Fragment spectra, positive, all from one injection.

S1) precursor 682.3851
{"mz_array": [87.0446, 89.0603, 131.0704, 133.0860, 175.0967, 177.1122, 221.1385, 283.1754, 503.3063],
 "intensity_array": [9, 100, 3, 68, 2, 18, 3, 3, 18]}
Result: Likely formula C28H56O17 ([M+NH4]+, ion C28H60NO17+). (p = 0.94). Elutes at 231 s.
Assigned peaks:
m/z 87.0446 C4H7O2+
m/z 89.0603 C4H9O2+
m/z 177.1122 C8H17O4+
m/z 503.3063 C22H47O12+ loss of C6H13NO5
Chance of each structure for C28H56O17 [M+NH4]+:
OCCOCCOCCOCCOCCOCCOCCOCCOCCOCCOCCOC1OC(CO)C(O)C(O)C1O (in silico), p=0.16
other, p=0.84

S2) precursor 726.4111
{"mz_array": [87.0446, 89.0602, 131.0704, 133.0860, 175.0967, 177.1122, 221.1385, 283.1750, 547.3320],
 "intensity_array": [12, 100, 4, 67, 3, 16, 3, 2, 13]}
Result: Likely formula C30H60O18 ([M+NH4]+, ion C30H64NO18+). (p = 0.91). Elutes at 243 s.
Assigned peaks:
m/z 87.0446 C4H7O2+
m/z 89.0602 C4H9O2+
m/z 177.1122 C8H17O4+
Chance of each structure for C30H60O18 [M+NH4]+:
OCCOCCOCCOCCOCCOCCOCCOCCOCCOCCOCCOCCOC1OC(CO)C(O)C(O)C1O (in silico), p=0.18
other, p=0.82

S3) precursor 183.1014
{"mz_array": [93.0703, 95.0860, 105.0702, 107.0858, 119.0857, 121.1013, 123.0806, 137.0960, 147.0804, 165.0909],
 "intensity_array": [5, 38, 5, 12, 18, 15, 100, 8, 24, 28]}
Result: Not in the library, but it fragments like Cantharidin (CC12C(=O)OC(=O)C1(C)C1CCC2O1) offset by -13.9793 = +H2 -O. Ion C10H15O3+, neutral C10H14O3. The formula is firmer than the structure. Elutes at 254 s.
Assigned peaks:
m/z 93.0703 C7H9+ loss of C3H6O3
m/z 95.0860 C7H11+ loss of C3H4O3
m/z 105.0702 C8H9+ loss of C2H6O3
m/z 107.0858 C8H11+ loss of C2H4O3
m/z 119.0857 C9H11+ loss of CH2O2 + H2O
m/z 165.0909 C10H13O2+ loss of H2O

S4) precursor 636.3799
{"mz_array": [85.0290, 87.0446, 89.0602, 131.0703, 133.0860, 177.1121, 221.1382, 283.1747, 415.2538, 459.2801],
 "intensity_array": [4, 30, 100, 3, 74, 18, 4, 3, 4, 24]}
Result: Likely formula C27H54O15 ([M+NH4]+, ion C27H58NO15+). (p = 0.95). Elutes at 259 s.
Assigned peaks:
m/z 87.0446 C4H7O2+
m/z 89.0602 C4H9O2+
m/z 177.1121 C8H17O4+
m/z 459.2801 C20H43O11+ loss of C7H15NO4
Chance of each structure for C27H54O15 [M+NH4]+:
O=C(O)CCOCCOCCOCCOCCOCCOCCOCCOCCOCCOCCOCCOCCO, p=0.18
COC(=O)COCCOCCOCCOCCOCCOCCOCCOCCOCCOCCOCCOCCO, p=0.13
O=COCCOCCOCCOCCOCCOCCOCCOCCOCCOCCOCCOCCOCCO (in silico), p=0.05
other, p=0.64

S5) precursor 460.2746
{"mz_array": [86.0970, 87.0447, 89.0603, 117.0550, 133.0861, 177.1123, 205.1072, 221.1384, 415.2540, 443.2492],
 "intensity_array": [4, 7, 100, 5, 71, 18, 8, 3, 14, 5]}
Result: Likely formula C19H38O11 ([M+NH4]+, ion C19H42NO11+). Likely class: Carboxylic acids and derivatives. (p = 0.94). Elutes at 263 s.
Assigned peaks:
m/z 87.0447 C4H7O2+
m/z 89.0603 C4H9O2+
m/z 117.0550 C5H9O3+
m/z 177.1123 C8H17O4+
m/z 205.1072 C9H17O5+
m/z 415.2540 C18H39O10+ loss of CH3NO
m/z 443.2492 C19H39O11+ loss of NH3
Chance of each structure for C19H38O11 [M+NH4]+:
O=COCCOCCOCCOCCOCCOCCOCCOCCOCCO (in silico), p=0.18
O=C(O)CCOCCOCCOCCOCCOCCOCCOCCOCCO, p=0.12
other, p=0.70

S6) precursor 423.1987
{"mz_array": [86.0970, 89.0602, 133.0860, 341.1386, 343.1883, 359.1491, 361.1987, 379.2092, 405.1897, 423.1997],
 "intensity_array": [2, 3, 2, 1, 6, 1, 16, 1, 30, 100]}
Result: Likely formula C20H32O8 ([M+Na]+, ion C20H32NaO8+). (p = 0.95). Elutes at 274 s.
Assigned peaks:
m/z 89.0602 C4H9O2+
m/z 343.1883 C19H28NaO4+ loss of CH4O4
m/z 361.1987 C19H30NaO5+ loss of CH2O3
m/z 405.1897 C20H30NaO7+ loss of H2O
m/z 423.1997 C20H32NaO8+ precursor
Chance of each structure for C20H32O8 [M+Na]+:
CC(=O)C1CC(O)C2C(O)C1(CC1OC(=O)C(C)(C)C1(O)CCO)CC2(C)O, p=0.08
CC1CCC2(O)C3(C)CC(=O)OC2(C1O)C1(O)C(C)C(O)(C(C)C)C(O)C31O, p=0.04
other, p=0.88

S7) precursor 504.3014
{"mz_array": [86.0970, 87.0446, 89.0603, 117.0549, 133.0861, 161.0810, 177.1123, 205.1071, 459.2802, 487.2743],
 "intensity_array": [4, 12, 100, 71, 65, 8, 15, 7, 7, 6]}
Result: Likely formula C21H42O12 ([M+NH4]+, ion C21H46NO12+). (p = 0.97). Elutes at 282 s.
Assigned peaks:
m/z 87.0446 C4H7O2+
m/z 89.0603 C4H9O2+
m/z 117.0549 C5H9O3+
m/z 161.0810 C7H13O4+
m/z 177.1123 C8H17O4+
m/z 205.1071 C9H17O5+
m/z 459.2802 C20H43O11+ loss of CH3NO
Chance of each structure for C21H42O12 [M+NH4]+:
O=C(O)CCOCCOCCOCCOCCOCCOCCOCCOCCOCCO, p=0.15
COC(=O)COCCOCCOCCOCCOCCOCCOCCOCCOCCO, p=0.07
other, p=0.78

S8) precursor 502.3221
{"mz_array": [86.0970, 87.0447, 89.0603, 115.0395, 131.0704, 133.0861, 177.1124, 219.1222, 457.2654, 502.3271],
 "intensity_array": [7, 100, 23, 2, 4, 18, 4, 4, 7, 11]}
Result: Likely formula C22H44O11 ([M+NH4]+, ion C22H48NO11+). (p = 0.96). Elutes at 284 s.
Assigned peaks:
m/z 87.0447 C4H7O2+
m/z 89.0603 C4H9O2+
m/z 177.1124 C8H17O4+
m/z 457.2654 C20H41O11+ loss of C2H7N
m/z 502.3271 C22H48NO11+ precursor
Chance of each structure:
CCOCCOCCOCCOCCOCCOCCOCCOCCOCCOC(C)=O as [M+NH4]+, p=0.42
NCCOCCOCCOCCOCCOCCOCCOCCOCCOCCOCCO as [M+H]+, p=0.20
CC(C)(C)OC(=O)COCCOCCOCCOCCOCCOCCOCCOCCO as [M+NH4]+, p=0.04
C=COCCOCCOCCOCCOCCOCCOCCOCCOCCOCCO as [M+NH4]+, p=0.04
other, p=0.30

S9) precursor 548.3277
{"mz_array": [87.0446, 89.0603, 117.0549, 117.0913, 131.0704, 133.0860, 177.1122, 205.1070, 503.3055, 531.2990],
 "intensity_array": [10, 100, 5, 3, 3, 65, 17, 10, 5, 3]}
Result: Likely formula C23H46O13 ([M+NH4]+, ion C23H50NO13+). (p = 0.99). Elutes at 287 s.
Assigned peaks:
m/z 87.0446 C4H7O2+
m/z 89.0603 C4H9O2+
m/z 117.0549 C5H9O3+
m/z 177.1122 C8H17O4+
m/z 205.1070 C9H17O5+
Chance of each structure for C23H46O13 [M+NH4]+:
O=C(O)CCOCCOCCOCCOCCOCCOCCOCCOCCOCCOCCO, p=0.20
COC(=O)COCCOCCOCCOCCOCCOCCOCCOCCOCCOCCO, p=0.12
O=COCCOCCOCCOCCOCCOCCOCCOCCOCCOCCOCCO (in silico), p=0.11
other, p=0.57

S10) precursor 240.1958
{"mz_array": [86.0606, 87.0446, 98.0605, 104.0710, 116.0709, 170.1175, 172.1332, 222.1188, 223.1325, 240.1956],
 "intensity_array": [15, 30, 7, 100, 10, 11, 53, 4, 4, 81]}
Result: Likely formula C14H25NO2 ([M+H]+, ion C14H26NO2+). (p = 0.91). Elutes at 291 s.
Assigned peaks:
m/z 86.0606 C4H8NO+ loss of C10H18O
m/z 87.0446 C4H7O2+ loss of C10H19N
m/z 98.0605 C5H8NO+ loss of C9H18O
m/z 104.0710 C4H10NO2+ loss of C10H16
m/z 116.0709 C5H10NO2+ loss of C9H16
m/z 170.1175 C9H16NO2+ loss of C5H10
m/z 172.1332 C9H18NO2+ loss of C5H8
m/z 240.1956 C14H26NO2+ precursor
Chance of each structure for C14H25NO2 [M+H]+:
CC(C)=CCN(CC=C(C)C)CCCC(=O)O (in silico), p=0.11
other, p=0.89

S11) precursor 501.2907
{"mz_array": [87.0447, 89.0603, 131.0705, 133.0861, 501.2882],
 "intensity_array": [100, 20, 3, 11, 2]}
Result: Composition C22H45O12+; not identified further. (p = 0.95). Elutes at 295 s.
Assigned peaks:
m/z 87.0447 C4H7O2+
m/z 89.0603 C4H9O2+
m/z 501.2882 C22H45O12+ precursor

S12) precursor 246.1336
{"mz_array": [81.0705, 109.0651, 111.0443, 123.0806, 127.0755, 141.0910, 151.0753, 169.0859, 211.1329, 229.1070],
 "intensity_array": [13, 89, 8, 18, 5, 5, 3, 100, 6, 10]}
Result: Likely formula C11H16O5 ([M+NH4]+, ion C11H20NO5+). (p = 0.99). Elutes at 299 s.
Assigned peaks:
m/z 81.0705 C6H9+ loss of C5H11NO5
m/z 109.0651 C7H9O+ loss of C4H11NO4
m/z 111.0443 C6H7O2+ loss of C5H13NO3
m/z 127.0755 C7H11O2+ loss of C4H9NO3
m/z 141.0910 C8H13O2+ loss of C3H7NO3
m/z 169.0859 C9H13O3+ loss of C2H7NO2
m/z 229.1070 C11H17O5+ loss of NH3

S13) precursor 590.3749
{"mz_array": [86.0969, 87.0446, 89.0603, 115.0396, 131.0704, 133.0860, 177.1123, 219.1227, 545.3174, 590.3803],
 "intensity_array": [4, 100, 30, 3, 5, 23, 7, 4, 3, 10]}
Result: Likely formula C26H52O13 ([M+NH4]+, ion C26H56NO13+). (p = 0.91). Elutes at 305 s.
Assigned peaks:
m/z 87.0446 C4H7O2+
m/z 89.0603 C4H9O2+
m/z 131.0704 C6H11O3+
m/z 177.1123 C8H17O4+
m/z 219.1227 C10H19O5+
m/z 590.3803 C26H56NO13+ precursor
Chance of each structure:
CC(C)(C)OC(=O)COCCOCCOCCOCCOCCOCCOCCOCCOCCOCCO as [M+NH4]+, p=0.19
NCCOCCOCCOCCOCCOCCOCCOCCOCCOCCOCCOCCOCCO as [M+H]+, p=0.07
CCOCCOCCOCCOCCOCCOCCOCCOCCOCCOCCOCCC(=O)OC as [M+NH4]+, p=0.05
OCCOCCOCCOCCOCCOCCNCCOCCOCCOCCOCCOCCOCCO as [M+H]+, p=0.04
C1COCCOCCOCCOCCOCCOCCOCCOCCOCCOCCOCCOCCO1 as [M+NH4]+, p=0.04
other, p=0.61

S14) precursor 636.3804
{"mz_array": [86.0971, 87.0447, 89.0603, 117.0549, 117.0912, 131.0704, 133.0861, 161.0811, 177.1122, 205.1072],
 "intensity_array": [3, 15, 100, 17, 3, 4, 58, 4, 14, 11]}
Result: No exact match. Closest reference: HO-PEG13-OH, OCCOCCOCCOCCOCCOCCOCCOCCOCCOCCOCCOCCOCCO ([M+NH4]+ 608.3852), shifted by +27.9949 (+CO). That gives C27H54O15 ([M+NH4]+). The formula is firmer than the structure. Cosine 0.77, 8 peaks. Elutes at 309 s.
Assigned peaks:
m/z 87.0447 C4H7O2+
m/z 89.0603 C4H9O2+
m/z 117.0549 C5H9O3+
m/z 117.0912 C6H13O2+
m/z 161.0811 C7H13O4+
m/z 177.1122 C8H17O4+
m/z 205.1072 C9H17O5+

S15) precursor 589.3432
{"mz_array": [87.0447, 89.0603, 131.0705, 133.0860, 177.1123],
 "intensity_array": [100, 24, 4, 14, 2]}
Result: Composition C26H53O14+; not identified further. (p = 0.97). Elutes at 314 s.
Assigned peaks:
m/z 87.0447 C4H7O2+
m/z 89.0603 C4H9O2+

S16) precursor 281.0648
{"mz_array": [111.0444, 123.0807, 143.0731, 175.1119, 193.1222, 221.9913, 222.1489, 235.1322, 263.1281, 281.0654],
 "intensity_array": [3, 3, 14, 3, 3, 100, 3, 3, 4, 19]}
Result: Composition C13H18BrN2+; not identified further. (p = 0.99). Elutes at 321 s.
Assigned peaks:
m/z 143.0731 C10H9N+•
m/z 221.9913 C10H9BrN+ loss of C3H9N
m/z 281.0654 C13H18BrN2+ precursor
Chance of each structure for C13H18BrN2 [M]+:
2-(5-bromo-1H-indol-3-yl)ethyl-trimethylazanium, C[N+](C)(C)CCc1c[nH]c2ccc(Br)cc12, p=0.07
C[N+](C)(C)CCc1c[nH]c2cc(Br)ccc12 (in silico), p=0.06
other, p=0.87

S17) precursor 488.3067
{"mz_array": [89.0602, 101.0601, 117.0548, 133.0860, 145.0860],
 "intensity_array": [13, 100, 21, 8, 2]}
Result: Likely formula C21H42O11 ([M+NH4]+, ion C21H46NO11+). (p = 0.99). Elutes at 323 s.
Assigned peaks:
m/z 89.0602 C4H9O2+
m/z 101.0601 C5H9O2+
m/z 117.0548 C5H9O3+
Chance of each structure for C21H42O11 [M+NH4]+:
CCOC(=O)CCOCCOCCOCCOCCOCCOCCOCCOCCO, p=0.17
other, p=0.83

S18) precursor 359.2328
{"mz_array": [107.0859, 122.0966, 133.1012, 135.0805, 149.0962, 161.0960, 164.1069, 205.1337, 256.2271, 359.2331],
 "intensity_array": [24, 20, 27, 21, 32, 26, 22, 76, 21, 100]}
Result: Likely formula C21H30N2O3 ([M+H]+, ion C21H31N2O3+). (p = 0.82). Elutes at 332 s.
Assigned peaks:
m/z 107.0859 C8H11+
m/z 122.0966 C8H12N+
m/z 161.0960 C11H13O+ loss of C10H18N2O2
m/z 164.1069 C10H14NO+ loss of C11H17NO2
m/z 205.1337 C12H17N2O+ loss of C9H14O2
m/z 359.2331 C21H31N2O3+ precursor

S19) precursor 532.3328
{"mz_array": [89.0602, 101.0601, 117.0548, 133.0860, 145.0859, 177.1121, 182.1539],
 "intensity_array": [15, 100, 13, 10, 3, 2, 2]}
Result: Likely formula C23H46O12 ([M+NH4]+, ion C23H50NO12+). (p = 0.93). Elutes at 332 s.
Assigned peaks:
m/z 89.0602 C4H9O2+
m/z 101.0601 C5H9O2+
m/z 117.0548 C5H9O3+
Chance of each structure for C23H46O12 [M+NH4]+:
COC(=O)CCCOCCOCCOCCOCCOCCOCCOCCOCCOCCO (in silico), p=0.04
CCOC(=O)CCOCCOCCOCCOCCOCCOCCOCCOCCOCCO, p=0.04
OCCOCCOCCOCCOCCOCCOCCOCCOCCOCCOCC1CO1, p=0.03
other, p=0.89

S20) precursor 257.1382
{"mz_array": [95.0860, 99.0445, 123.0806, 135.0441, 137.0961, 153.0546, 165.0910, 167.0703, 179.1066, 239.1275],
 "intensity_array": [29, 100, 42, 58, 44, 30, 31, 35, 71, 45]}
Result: Likely formula C13H20O5 ([M+H]+, ion C13H21O5+). (p = 0.85). Elutes at 334 s.
Assigned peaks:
m/z 95.0860 C7H11+ loss of C6H10O5
m/z 99.0445 C5H7O2+ loss of C8H14O3
m/z 135.0441 C8H7O2+ loss of C5H14O3
m/z 153.0546 C8H9O3+ loss of C5H12O2
m/z 165.0910 C10H13O2+ loss of C3H8O3
m/z 167.0703 C9H11O3+ loss of C4H10O2
m/z 179.1066 C11H15O2+ loss of C2H6O3
m/z 239.1275 C13H19O4+ loss of H2O

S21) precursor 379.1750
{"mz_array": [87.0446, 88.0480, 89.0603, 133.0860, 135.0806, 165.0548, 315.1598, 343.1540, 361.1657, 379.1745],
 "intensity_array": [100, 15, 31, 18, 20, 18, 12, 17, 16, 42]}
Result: Likely formula C20H26O7 ([M+H]+, ion C20H27O7+). (p = 0.99). Elutes at 334 s.
Assigned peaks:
m/z 87.0446 C4H7O2+
m/z 89.0603 C4H9O2+
m/z 165.0548 C9H9O3+
m/z 315.1598 C19H23O4+ loss of CH2O2 + H2O
m/z 343.1540 C20H23O5+ loss of 2 H2O
m/z 361.1657 C20H25O6+ loss of H2O
m/z 379.1745 C20H27O7+ precursor

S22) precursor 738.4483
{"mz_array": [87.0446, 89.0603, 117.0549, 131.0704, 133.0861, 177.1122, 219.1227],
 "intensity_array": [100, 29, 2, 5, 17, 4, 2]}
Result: Likely formula C32H64O17 ([M+NH4]+, ion C32H68NO17+). (p = 0.96). Elutes at 335 s.
Assigned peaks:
m/z 87.0446 C4H7O2+
m/z 89.0603 C4H9O2+
m/z 131.0704 C6H11O3+
Chance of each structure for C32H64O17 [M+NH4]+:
CC(=O)OCCOCCOCCOCCOCCOCCOCCOCCOCCOCCOCCOCCOCCOCCOCCO, p=0.44
other, p=0.56

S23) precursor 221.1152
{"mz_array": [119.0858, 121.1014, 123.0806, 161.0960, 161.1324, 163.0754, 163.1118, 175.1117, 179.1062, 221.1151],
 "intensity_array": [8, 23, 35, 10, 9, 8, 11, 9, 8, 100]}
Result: Composition C11H18NaO3+; not identified further. (p = 0.93). Elutes at 338 s.
Assigned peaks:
m/z 119.0858 C9H11+ loss of C2H7NaO3
m/z 161.0960 C11H13O+ loss of H5NaO2
m/z 163.1118 C11H15O+ loss of H3NaO2
m/z 179.1062 C11H15O2+ loss of H3NaO
m/z 221.1151 C11H18NaO3+ precursor

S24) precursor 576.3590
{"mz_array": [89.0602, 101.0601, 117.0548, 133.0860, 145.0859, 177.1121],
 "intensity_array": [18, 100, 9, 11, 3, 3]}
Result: Likely formula C25H50O13 ([M+NH4]+, ion C25H54NO13+). (p = 0.97). Elutes at 340 s.
Assigned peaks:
m/z 89.0602 C4H9O2+
m/z 101.0601 C5H9O2+
m/z 117.0548 C5H9O3+
Chance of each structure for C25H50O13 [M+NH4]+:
COC(=O)CCCOCCOCCOCCOCCOCCOCCOCCOCCOCCOCCO (in silico), p=0.07
CCOC(=O)CCOCCOCCOCCOCCOCCOCCOCCOCCOCCOCCO, p=0.05
COCCOCCOCCOCCOCCOCCOCCOCCOCCOCCOCCC(=O)OC, p=0.03
other, p=0.85

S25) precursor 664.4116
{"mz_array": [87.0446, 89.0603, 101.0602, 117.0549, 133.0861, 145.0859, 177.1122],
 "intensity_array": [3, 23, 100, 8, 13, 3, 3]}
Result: Likely formula C29H58O15 ([M+NH4]+, ion C29H62NO15+). (p = 0.99). Elutes at 355 s.
Assigned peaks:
m/z 89.0603 C4H9O2+
m/z 101.0602 C5H9O2+
m/z 117.0549 C5H9O3+
Chance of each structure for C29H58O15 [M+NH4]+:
CCOC(=O)CCOCCOCCOCCOCCOCCOCCOCCOCCOCCOCCOCCOCCO, p=0.43
OCCOCCOCCOCCOCCOCCOCCOCCOCCOCCOCCOCCOCCOCC1CO1, p=0.05
CC1(C)OCC(COCOCCOCCOCCOCCOCCOCCOCCOCCOCCOCCOCCO)O1, p=0.05
other, p=0.47

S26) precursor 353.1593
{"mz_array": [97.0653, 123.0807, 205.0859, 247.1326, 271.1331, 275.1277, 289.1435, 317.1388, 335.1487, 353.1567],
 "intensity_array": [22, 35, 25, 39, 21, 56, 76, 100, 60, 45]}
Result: Likely formula C18H24O7 ([M+H]+, ion C18H25O7+). (p = 0.94). Elutes at 359 s.
Assigned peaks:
m/z 97.0653 C6H9O+
m/z 205.0859 C12H13O3+ loss of C6H12O4
m/z 247.1326 C15H19O3+ loss of C3H6O4
m/z 271.1331 C17H19O3+ loss of CH6O4
m/z 275.1277 C16H19O4+ loss of C2H6O3
m/z 289.1435 C17H21O4+ loss of CH2O2 + H2O
m/z 317.1388 C18H21O5+ loss of 2 H2O
m/z 353.1567 C18H25O7+ precursor

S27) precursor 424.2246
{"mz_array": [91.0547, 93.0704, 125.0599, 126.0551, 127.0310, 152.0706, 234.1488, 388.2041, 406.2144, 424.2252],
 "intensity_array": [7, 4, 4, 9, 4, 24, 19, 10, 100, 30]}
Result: Likely formula C23H34ClNO4 ([M+H]+, ion C23H35ClNO4+). (p = 0.90). Elutes at 369 s.
Assigned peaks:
m/z 91.0547 C7H7+
m/z 93.0704 C7H9+
m/z 125.0599 C7H9O2+
m/z 126.0551 C6H8NO2+
m/z 127.0310 C7H8Cl+
m/z 152.0706 C8H10NO2+
m/z 234.1488 C14H20NO2+ loss of C9H15ClO2
m/z 388.2041 C23H31ClNO2+ loss of 2 H2O
m/z 406.2144 C23H33ClNO3+ loss of H2O
m/z 424.2252 C23H35ClNO4+ precursor

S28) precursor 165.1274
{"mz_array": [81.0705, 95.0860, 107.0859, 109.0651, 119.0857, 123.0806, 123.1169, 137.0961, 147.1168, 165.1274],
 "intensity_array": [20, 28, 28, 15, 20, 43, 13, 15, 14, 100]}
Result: Composition C11H17O+; not identified further. (p = 1.00). Elutes at 410 s.
Assigned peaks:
m/z 81.0705 C6H9+ loss of C5H8O
m/z 95.0860 C7H11+ loss of C4H6O
m/z 107.0859 C8H11+ loss of C3H6O
m/z 109.0651 C7H9O+ loss of C4H8
m/z 119.0857 C9H11+ loss of C2H6O
m/z 123.1169 C9H15+ loss of C2H2O
m/z 147.1168 C11H15+ loss of H2O
m/z 165.1274 C11H17O+ precursor

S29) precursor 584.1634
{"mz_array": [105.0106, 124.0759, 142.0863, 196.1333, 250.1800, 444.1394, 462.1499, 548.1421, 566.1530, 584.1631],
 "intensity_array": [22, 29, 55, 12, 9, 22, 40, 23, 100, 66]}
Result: Level 4: C24H25ClF3N7O5 | [M+H]+. Elutes at 414 s.
Assigned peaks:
m/z 124.0759 C7H10NO+
m/z 142.0863 C7H12NO2+
m/z 548.1421 C24H22ClF3N7O3+ loss of 2 H2O
m/z 566.1530 C24H24ClF3N7O4+ loss of H2O
m/z 584.1631 C24H26ClF3N7O5+ precursor

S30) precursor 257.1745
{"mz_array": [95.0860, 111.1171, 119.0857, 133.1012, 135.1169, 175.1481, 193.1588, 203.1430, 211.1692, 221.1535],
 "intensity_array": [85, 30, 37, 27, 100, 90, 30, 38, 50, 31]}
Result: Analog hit: Dodecanedioic acid | O=C(O)CCCCCCCCCCC(=O)O | [M+H]+ | delta +26.0157 | +C2H2. That gives C14H24O4 ([M+H]+). The link is tentative. Elutes at 417 s.
Assigned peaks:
m/z 95.0860 C7H11+ loss of C7H14O4
m/z 119.0857 C9H11+ loss of C5H14O4
m/z 175.1481 C13H19+ loss of CH6O4
m/z 193.1588 C13H21O+ loss of CH2O2 + H2O
m/z 203.1430 C14H19O+ loss of 3 H2O
m/z 211.1692 C13H23O2+ loss of CH2O2
m/z 221.1535 C14H21O2+ loss of 2 H2O

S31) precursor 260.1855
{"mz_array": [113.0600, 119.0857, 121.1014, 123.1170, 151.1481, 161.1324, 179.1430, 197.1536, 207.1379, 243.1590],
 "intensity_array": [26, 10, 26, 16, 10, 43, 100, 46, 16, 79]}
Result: Likely formula C13H22O4 ([M+NH4]+, ion C13H26NO4+). (p = 0.97). Elutes at 432 s.
Assigned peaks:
m/z 113.0600 C6H9O2+ loss of C7H17NO2
m/z 119.0857 C9H11+ loss of C4H15NO4
m/z 123.1170 C9H15+ loss of C4H11NO4
m/z 151.1481 C11H19+ loss of C2H7NO4
m/z 161.1324 C12H17+ loss of CH9NO4
m/z 179.1430 C12H19O+ loss of CH7NO3
m/z 197.1536 C12H21O2+ loss of CH5NO2
m/z 207.1379 C13H19O2+ loss of 2 H2O + NH3
m/z 243.1590 C13H23O4+ loss of NH3

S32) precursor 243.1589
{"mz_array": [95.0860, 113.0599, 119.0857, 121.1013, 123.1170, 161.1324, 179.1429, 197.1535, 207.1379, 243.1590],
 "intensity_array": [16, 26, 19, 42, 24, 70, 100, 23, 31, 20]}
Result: Likely formula C13H22O4 ([M+H]+, ion C13H23O4+). (p = 0.92). Elutes at 433 s.
Assigned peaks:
m/z 95.0860 C7H11+ loss of C6H12O4
m/z 113.0599 C6H9O2+ loss of C7H14O2
m/z 119.0857 C9H11+ loss of C4H12O4
m/z 123.1170 C9H15+ loss of C4H8O4
m/z 161.1324 C12H17+ loss of CH6O4
m/z 179.1429 C12H19O+ loss of CH2O2 + H2O
m/z 197.1535 C12H21O2+ loss of CH2O2
m/z 207.1379 C13H19O2+ loss of 2 H2O
m/z 243.1590 C13H23O4+ precursor

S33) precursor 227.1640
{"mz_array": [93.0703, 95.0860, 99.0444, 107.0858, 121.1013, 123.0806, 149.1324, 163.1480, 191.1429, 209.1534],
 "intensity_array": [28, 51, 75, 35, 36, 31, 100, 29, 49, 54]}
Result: Composition C13H23O3+; not identified further. (p = 1.00). Elutes at 446 s.
Assigned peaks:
m/z 93.0703 C7H9+ loss of C6H14O3
m/z 95.0860 C7H11+ loss of C6H12O3
m/z 99.0444 C5H7O2+ loss of C8H16O
m/z 107.0858 C8H11+ loss of C5H12O3
m/z 149.1324 C11H17+ loss of C2H6O3
m/z 163.1480 C12H19+ loss of CH2O2 + H2O
m/z 191.1429 C13H19O+ loss of 2 H2O
m/z 209.1534 C13H21O2+ loss of H2O

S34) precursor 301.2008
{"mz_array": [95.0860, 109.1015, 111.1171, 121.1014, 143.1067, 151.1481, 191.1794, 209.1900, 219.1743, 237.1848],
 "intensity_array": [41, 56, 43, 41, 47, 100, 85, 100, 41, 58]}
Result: Likely formula C16H28O5 ([M+H]+, ion C16H29O5+). (p = 0.88). Elutes at 477 s.
Assigned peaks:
m/z 95.0860 C7H11+
m/z 109.1015 C8H13+ loss of C8H16O5
m/z 111.1171 C8H15+ loss of C8H14O5
m/z 143.1067 C8H15O2+ loss of C8H14O3
m/z 151.1481 C11H19+ loss of C5H10O5
m/z 191.1794 C14H23+ loss of C2H6O5
m/z 209.1900 C14H25O+ loss of C2H4O4
m/z 219.1743 C15H23O+ loss of CH6O4
m/z 237.1848 C15H25O2+ loss of CH2O2 + H2O

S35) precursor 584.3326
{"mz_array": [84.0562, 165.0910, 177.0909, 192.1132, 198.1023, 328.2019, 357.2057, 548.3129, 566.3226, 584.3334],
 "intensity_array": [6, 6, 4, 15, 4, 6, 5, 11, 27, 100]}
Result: Composition C32H46N3O7+; not identified further. (p = 0.93). Elutes at 491 s.
Assigned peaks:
m/z 84.0562 C3H6N3+
m/z 165.0910 C10H13O2+
m/z 177.0909 C11H13O2+
m/z 192.1132 C10H14N3O+
m/z 198.1023 C12H12N3+
m/z 328.2019 C19H26N3O2+
m/z 357.2057 C20H27N3O3+•
m/z 548.3129 C32H42N3O5+ loss of 2 H2O
m/z 566.3226 C32H44N3O6+ loss of H2O
m/z 584.3334 C32H46N3O7+ precursor
Chance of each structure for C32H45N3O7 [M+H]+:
CCNC(CCC1=CCNC(N)=C1)COc1cc(C2CC(O)CC(CCc3ccc(O)c(OC)c3)O2)cc(OC)c1O, p=0.10
other, p=0.90

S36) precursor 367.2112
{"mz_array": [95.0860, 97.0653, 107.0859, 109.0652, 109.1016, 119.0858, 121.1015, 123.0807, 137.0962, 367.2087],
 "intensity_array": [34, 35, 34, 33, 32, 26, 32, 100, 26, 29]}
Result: Tentative composition C20H31O6+. (p = 0.82). Elutes at 496 s.
Assigned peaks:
m/z 95.0860 C7H11+
m/z 97.0653 C6H9O+
m/z 107.0859 C8H11+
m/z 109.0652 C7H9O+
m/z 109.1016 C8H13+
m/z 119.0858 C9H11+
m/z 367.2087 C20H31O6+ precursor

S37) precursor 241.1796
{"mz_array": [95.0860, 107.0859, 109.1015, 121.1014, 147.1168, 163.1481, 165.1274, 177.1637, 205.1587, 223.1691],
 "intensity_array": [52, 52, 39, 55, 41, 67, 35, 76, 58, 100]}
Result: Likely formula C14H24O3 ([M+H]+, ion C14H25O3+). (p = 0.92). Elutes at 510 s.
Assigned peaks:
m/z 95.0860 C7H11+ loss of C7H14O3
m/z 107.0859 C8H11+ loss of C6H14O3
m/z 109.1015 C8H13+ loss of C6H12O3
m/z 147.1168 C11H15+ loss of C3H10O3
m/z 163.1481 C12H19+ loss of C2H6O3
m/z 165.1274 C11H17O+ loss of C3H8O2
m/z 177.1637 C13H21+ loss of CH2O2 + H2O
m/z 205.1587 C14H21O+ loss of 2 H2O
m/z 223.1691 C14H23O2+ loss of H2O

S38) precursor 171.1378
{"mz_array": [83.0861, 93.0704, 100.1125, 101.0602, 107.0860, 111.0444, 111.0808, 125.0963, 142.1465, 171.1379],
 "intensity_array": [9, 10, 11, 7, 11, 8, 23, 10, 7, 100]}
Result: Likely formula C10H18O2 ([M+H]+, ion C10H19O2+). (p = 0.95). Elutes at 516 s.
Assigned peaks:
m/z 83.0861 C6H11+ loss of C4H8O2
m/z 93.0704 C7H9+ loss of C3H10O2
m/z 101.0602 C5H9O2+ loss of C5H10
m/z 107.0860 C8H11+ loss of C2H8O2
m/z 111.0808 C7H11O+ loss of C3H8O
m/z 125.0963 C8H13O+ loss of C2H6O
m/z 171.1379 C10H19O2+ precursor

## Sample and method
Source given for the study: environmental samples
MS platform: Q Exactive
Material: seawater dissolved organic matter
Extract: PPL solid-phase extraction
Method: positive mode
Project: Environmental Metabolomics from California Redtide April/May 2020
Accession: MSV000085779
